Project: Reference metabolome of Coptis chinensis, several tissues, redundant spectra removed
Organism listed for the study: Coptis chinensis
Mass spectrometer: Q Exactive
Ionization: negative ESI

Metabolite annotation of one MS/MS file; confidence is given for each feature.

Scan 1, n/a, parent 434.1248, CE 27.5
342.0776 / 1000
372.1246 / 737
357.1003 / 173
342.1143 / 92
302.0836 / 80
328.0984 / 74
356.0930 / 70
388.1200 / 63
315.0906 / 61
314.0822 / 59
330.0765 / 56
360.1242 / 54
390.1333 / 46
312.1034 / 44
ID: Ion formula C24H20NO7-; adduct and structure open. Estimated probability 0.98.
Peak formulas, by exact mass: 302.0836: C19H12NO3- loss of C5H8O4; 312.1034: C21H14NO2- loss of C3H6O5; 314.0822: C20H12NO3- loss of C4H8O4; 328.0984: C21H14NO3- loss of C3H6O4; 330.0765: C20H12NO4- loss of C4H8O3; 342.0776: C21H12NO4- loss of C3H8O3; 342.1143: C22H16NO3- loss of C2H4O4; 356.0930: C22H14NO4- loss of C2H6O3; 357.1003: C22H15NO4-•; 360.1242: C22H18NO4- loss of C2H2O3; 372.1246: C23H18NO4- loss of CH2O3; 388.1200: C23H18NO5- loss of CH2O2; 390.1333: C23H20NO5- loss of CO2

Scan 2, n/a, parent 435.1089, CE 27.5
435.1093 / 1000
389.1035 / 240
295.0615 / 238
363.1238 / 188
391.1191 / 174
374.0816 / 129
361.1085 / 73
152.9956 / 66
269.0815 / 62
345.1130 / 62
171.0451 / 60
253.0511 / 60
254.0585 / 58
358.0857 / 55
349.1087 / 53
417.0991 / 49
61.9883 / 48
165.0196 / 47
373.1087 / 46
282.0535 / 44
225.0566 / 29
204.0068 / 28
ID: Ion formula C24H19O8-; adduct and structure open. Estimated probability 0.99.
Peak formulas, by exact mass: 165.0196: C8H5O4-; 171.0451: C11H7O2-; 225.0566: C14H9O3-; 253.0511: C15H9O4- loss of C9H10O4; 254.0585: C15H10O4-•; 269.0815: C16H13O4- loss of C8H6O4; 282.0535: C16H10O5-•; 295.0615: C17H11O5- loss of C7H8O3; 345.1130: C22H17O4- loss of C2H2O4; 349.1087: C21H17O5- loss of C3H2O3; 358.0857: C22H14O5-•; 361.1085: C22H17O5- loss of C2H2O3; 363.1238: C22H19O5- loss of C2O3; 373.1087: C23H17O5- loss of CH2O3; 389.1035: C23H17O6- loss of CH2O2; 391.1191: C23H19O6- loss of CO2; 417.0991: C24H17O7- loss of H2O; 435.1093: C24H19O8- (precursor)

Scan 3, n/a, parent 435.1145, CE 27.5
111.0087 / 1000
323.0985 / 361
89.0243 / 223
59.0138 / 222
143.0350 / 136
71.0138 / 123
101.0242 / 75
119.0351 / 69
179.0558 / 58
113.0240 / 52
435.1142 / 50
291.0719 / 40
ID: Level 3: related to the [M-H]- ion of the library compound, COc1cc(O)cc(C)c1C(=O)OC1C(CO)OC(OC2C(O)C(O)C(O)C(O)C2O)C(O)C1O, with -C4H6O (-70.0419 Da). So [M-H]- of C17H24O13. The scaffold is a hypothesis.
Peak formulas, by exact mass: 59.0138: C2H3O2-; 71.0138: C3H3O2-; 89.0243: C3H5O3-; 101.0242: C4H5O3-; 111.0087: C5H3O3-; 113.0240: C5H5O3-; 119.0351: C4H7O4-; 143.0350: C6H7O4-; 179.0558: C6H11O6-; 323.0985: C12H19O10- loss of C5H4O3; 435.1142: C17H23O13- (precursor)

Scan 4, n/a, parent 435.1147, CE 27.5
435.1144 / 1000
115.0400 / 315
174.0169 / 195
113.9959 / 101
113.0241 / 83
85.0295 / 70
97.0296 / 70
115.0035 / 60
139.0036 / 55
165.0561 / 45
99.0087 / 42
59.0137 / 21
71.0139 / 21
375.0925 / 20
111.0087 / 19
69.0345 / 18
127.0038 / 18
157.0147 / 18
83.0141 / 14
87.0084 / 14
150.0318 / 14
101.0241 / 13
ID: Ion formula probably C17H23O13-. Estimated probability 0.89.
Peak formulas, by exact mass: 59.0137: C2H3O2-; 69.0345: C4H5O-; 71.0139: C3H3O2-; 83.0141: C4H3O2-; 85.0295: C4H5O2-; 87.0084: C3H3O3-; 97.0296: C5H5O2-; 99.0087: C4H3O3-; 101.0241: C4H5O3-; 111.0087: C5H3O3-; 113.0241: C5H5O3-; 113.9959: C4H2O4-•; 115.0035: C4H3O4-; 115.0400: C5H7O3-; 127.0038: C5H3O4-; 157.0147: C6H5O5-; 165.0561: C9H9O3-; 174.0169: C6H6O6-•; 375.0925: C15H19O11- loss of C2H4O2; 435.1144: C17H23O13- (precursor)

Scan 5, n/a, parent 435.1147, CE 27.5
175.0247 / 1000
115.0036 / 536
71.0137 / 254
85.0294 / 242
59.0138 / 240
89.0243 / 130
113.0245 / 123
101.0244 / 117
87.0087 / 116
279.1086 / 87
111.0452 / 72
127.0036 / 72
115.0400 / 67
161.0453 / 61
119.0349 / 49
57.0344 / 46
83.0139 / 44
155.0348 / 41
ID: Ion formula probably C17H23O13-. Estimated probability 0.76.
Peak formulas, by exact mass: 57.0344: C3H5O-; 59.0138: C2H3O2-; 71.0137: C3H3O2-; 83.0139: C4H3O2-; 85.0294: C4H5O2-; 87.0087: C3H3O3-; 89.0243: C3H5O3-; 101.0244: C4H5O3-; 111.0452: C6H7O2-; 113.0245: C5H5O3-; 115.0036: C4H3O4-; 115.0400: C5H7O3-; 119.0349: C4H7O4-; 127.0036: C5H3O4-; 155.0348: C7H7O4-; 161.0453: C6H9O5-; 175.0247: C6H7O6-; 279.1086: C11H19O8- loss of C6H4O5

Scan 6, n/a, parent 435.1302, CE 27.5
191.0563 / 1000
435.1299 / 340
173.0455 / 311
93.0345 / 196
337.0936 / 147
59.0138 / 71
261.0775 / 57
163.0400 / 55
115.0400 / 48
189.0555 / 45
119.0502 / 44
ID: Ion C21H23O10-, likely [M-H]- of C21H24O10; structure open. Likely class: Organooxygen compounds. Estimated probability 0.97.
Peak formulas, by exact mass: 59.0138: C2H3O2-; 93.0345: C6H5O-; 115.0400: C5H7O3-; 119.0502: C8H7O-; 163.0400: C9H7O3-; 173.0455: C7H9O5-; 189.0555: C11H9O3-; 191.0563: C7H11O6-; 261.0775: C14H13O5- loss of C7H10O5; 337.0936: C16H17O8- loss of C5H6O2; 435.1299: C21H23O10- (precursor)

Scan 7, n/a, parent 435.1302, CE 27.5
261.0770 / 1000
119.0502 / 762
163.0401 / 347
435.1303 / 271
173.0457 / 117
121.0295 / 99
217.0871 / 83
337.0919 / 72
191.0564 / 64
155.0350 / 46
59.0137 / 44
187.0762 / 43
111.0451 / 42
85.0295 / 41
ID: Ion C21H23O10-, likely [M-H]- of C21H24O10; structure open. Likely class: Organooxygen compounds. Estimated probability 0.98.
Peak formulas, by exact mass: 59.0137: C2H3O2-; 85.0295: C4H5O2-; 111.0451: C6H7O2-; 119.0502: C8H7O-; 121.0295: C7H5O2-; 155.0350: C7H7O4-; 163.0401: C9H7O3-; 173.0457: C7H9O5-; 187.0762: C12H11O2-; 191.0564: C7H11O6-; 217.0871: C13H13O3-; 261.0770: C14H13O5- loss of C7H10O5; 337.0919: C16H17O8- loss of C5H6O2; 435.1303: C21H23O10- (precursor)

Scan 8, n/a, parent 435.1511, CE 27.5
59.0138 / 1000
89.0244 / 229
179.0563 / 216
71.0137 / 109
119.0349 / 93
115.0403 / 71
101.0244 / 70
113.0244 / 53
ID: Ion formula C18H27O12-; adduct and structure open. Likely class: Prenol lipids. Estimated probability 1.00.
Peak formulas, by exact mass: 59.0138: C2H3O2-; 71.0137: C3H3O2-; 89.0244: C3H5O3-; 101.0244: C4H5O3-; 113.0244: C5H5O3-; 115.0403: C5H7O3-; 119.0349: C4H7O4-; 179.0563: C6H11O6-
